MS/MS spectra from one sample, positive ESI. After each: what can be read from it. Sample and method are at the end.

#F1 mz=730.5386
86.0971 [0.07] [C5H12N+] 125.0000 [0.04] 184.0735 [1.00] [C5H15NO4P+] 185.0765 [0.02] 591.5361 [0.07] [C38H71O4+]
Interpretation: PC 32:2, C40H76NO8P, [M+H]+; phosphatidylcholine by its class-specific fragments. tR 2.9 min. CE 30.

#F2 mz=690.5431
71.0862 [0.18] [C5H11+] 92.1045 [0.19] 95.0862 [0.17] [C7H11+] 109.1016 [0.25] [C8H13+] 184.0733 [1.00] [C9H12O4+•] 233.1648 [0.15] 288.3106 [0.15] 313.2736 [0.37] 549.4802 [0.19]
Interpretation: ether phosphatidylcholine; PC O-30:1; C38H76NO7P; [M+H]+. tR 3.0 min. CE 30.

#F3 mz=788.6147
86.0972 [0.08] [C5H12N+] 125.0000 [0.04] 184.0735 [1.00] [C5H15NO4P+]
Interpretation: phosphatidylcholine; PC 36:1; C44H86NO8P; [M+H]+. tR 3.0 min. CE 30.

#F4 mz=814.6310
86.0971 [0.08] [C5H12N+] 125.0001 [0.03] 184.0735 [1.00] [C5H15NO4P+] 185.0771 [0.02]
Interpretation: PC 38:2, C46H88NO8P, [M+H]+; phosphatidylcholine by its class-specific fragments. Only the total of carbons and double bonds is known. tR 3.0 min. CE 30.

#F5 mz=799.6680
86.0972 [0.08] [C5H12N+] 125.0001 [0.04] 184.0735 [1.00] [C5H15NO4P+]
Interpretation: Level 3: SM 41:2;O2 | C46H91N2O6P | [M+H]+. tR 3.0 min. CE 30.

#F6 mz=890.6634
73.0270 [0.03] 86.0972 [0.11] [C5H12N+] 92.0998 [0.07] 92.1055 [0.06] 184.0734 [1.00] [C9H12O4+•] 216.9338 [0.04] 264.2689 [0.11] 628.4719 [0.03] 697.5503 [0.04] 769.6996 [0.03]
Interpretation: Level 3: PC 44:6 | C52H92NO8P | [M+H]+. Sum composition; the individual chains are not resolved. tR 3.0 min. CE 30.

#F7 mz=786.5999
86.0972 [0.09] [C5H12N+] 125.0002 [0.04] 184.0735 [1.00] [C5H15NO4P+]
Interpretation: Lipid: PC 36:2 (C44H84NO8P, [M+H]+). Sum composition; the individual chains are not resolved. tR 3.0 min. CE 30.

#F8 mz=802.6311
86.0972 [0.10] [C5H12N+] 125.0001 [0.03] 184.0735 [1.00] [C5H15NO4P+] 185.0770 [0.03]
Interpretation: Lipid: PC 37:1 (C45H88NO8P, [M+H]+). tR 3.0 min. CE 30.

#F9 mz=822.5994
60.0819 [0.02] 81.0706 [0.02] 86.0972 [0.11] [C5H12N+] 92.1010 [0.03] 95.0864 [0.03] 125.0004 [0.03] 184.0735 [1.00] 185.0772 [0.05] 681.5791 [0.07]
Interpretation: The ion is C45H86NNaO8P+. This ion alone may not settle the call. Confidence 0.98. tR 3.0 min. CE 30.

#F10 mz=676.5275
52.9081 [0.05] 57.0708 [0.25] [C4H9+] 69.9157 [0.07] 71.0864 [0.19] [C5H11+] 81.0704 [0.08] [C6H9+] 85.1022 [0.18] [C6H13+] 92.1055 [0.11] 95.0864 [0.13] [C7H11+] 97.1017 [0.08] [C7H13+] 109.1014 [0.08] [C8H13+] 123.1175 [0.08] [C9H15+] 266.2856 [0.09] [C18H36N+] 285.2414 [0.07] 313.2742 [1.00] [C19H37O3+] 364.2619 [0.17] [C18H39NO4P+]
Interpretation: Likely formula C37H74NO7P ([M+H]+, ion C37H75NO7P+). Confidence 0.96. tR 3.0 min. CE 30.

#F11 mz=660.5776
57.0344 [0.15] [C3H5O+] 57.0709 [0.35] [C4H9+] 71.0862 [0.30] [C5H11+] 81.0707 [0.32] [C6H9+] 83.0861 [0.30] [C6H11+] 85.1021 [0.22] [C6H13+] 92.1003 [0.25] 92.1050 [0.23] 95.0862 [0.46] [C7H11+] 102.9611 [0.14] 123.1176 [0.15] [C9H15+] 274.0763 [0.15] 309.9720 [0.15] 313.2744 [1.00] [C19H37O3+]
Interpretation: The ion is C38H78NO7+. Confidence 0.99. tR 3.0 min. CE 30.

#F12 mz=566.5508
68.0901 [0.03] 69.9750 [0.03] 82.0660 [0.05] [C5H8N+] 92.1029 [0.10] 252.2684 [0.11] 264.2687 [1.00] 282.2794 [0.15]
Interpretation: ceramide; Cer 18:1;O2/18:0; C36H71NO3; [M+H]+. tR 3.0 min. CE 30.

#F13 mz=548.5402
55.0550 [0.03] 61.8980 [0.04] 67.0552 [0.03] 73.8818 [0.03] 95.0857 [0.04] 121.1018 [0.03] 216.8570 [0.04] 252.2687 [0.12] 264.2687 [1.00] 282.2797 [0.13] [C18H36NO+] 519.2640 [0.04] 529.6708 [0.03] 543.8621 [0.03]
Interpretation: Lipid: Cer 18:1;O2/18:0 (C36H71NO3, [M+H-H2O]+). tR 3.0 min. CE 30.

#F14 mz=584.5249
57.0708 [0.48] [C4H9+] 63.9341 [0.16] 67.0551 [0.22] [C5H7+] 71.0864 [0.32] [C5H11+] 73.0826 [0.15] 81.0708 [0.35] [C6H9+] 83.0864 [0.39] [C6H11+] 85.1019 [0.34] [C6H13+] 92.1021 [0.68] 95.0860 [0.55] [C7H11+] 97.1015 [0.28] [C7H13+] 109.1015 [0.36] [C8H13+] 121.1014 [0.35] [C9H13+] 123.1168 [0.20] [C9H15+] 137.1331 [0.15] [C10H17+] 280.0693 [0.18] 285.2427 [0.37] 311.2589 [0.64] [C19H35O3+] 313.2741 [1.00] 339.2890 [0.40] 549.4878 [0.68]
Interpretation: diacylglycerol; DG 32:1; C35H66O5; [M+NH4]+. tR 3.0 min. CE 30.

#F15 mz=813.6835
86.0972 [0.09] [C5H12N+] 125.0001 [0.04] 184.0735 [1.00] [C5H15NO4P+]
Interpretation: SM 42:2;O2, C47H93N2O6P, [M+H]+; sphingomyelin by its class-specific fragments. tR 3.0 min. CE 30.

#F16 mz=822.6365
86.0971 [0.09] [C5H12N+] 92.1055 [0.04] 125.0005 [0.03] 184.0736 [1.00] [C5H15NO4P+] 185.0766 [0.04] 681.5756 [0.06]
Interpretation: [M+H]+ of PC O-40:5, C48H88NO7P (rule-based lipid annotation). tR 3.0 min. CE 30.

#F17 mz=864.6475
86.0971 [0.08] [C5H12N+] 125.0001 [0.04] 184.0735 [1.00] [C5H15NO4P+]
Interpretation: [M+H]+ of PC 42:5, C50H90NO8P (rule-based lipid annotation). tR 3.1 min. CE 30.

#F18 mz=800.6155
60.0816 [0.02] 86.0972 [0.09] [C5H12N+] 125.0001 [0.03] 184.0735 [1.00] [C5H15NO4P+] 185.0768 [0.04]
Interpretation: The ion is C45H87NO8P+. Confidence 1.00. tR 3.1 min. CE 30.

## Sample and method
Organism or sample type: Homo sapiens
Instrument: Thermo Q Exactive Orbitrap
Sample: extract: methanol; strain: A375; material: melanoma cells; method: positive ion mode, C18 reversed phase; chromatography: Reversed phase; Phenomenex Kinetex C18 (30 x 2.1mm,1.7 um)
Dataset: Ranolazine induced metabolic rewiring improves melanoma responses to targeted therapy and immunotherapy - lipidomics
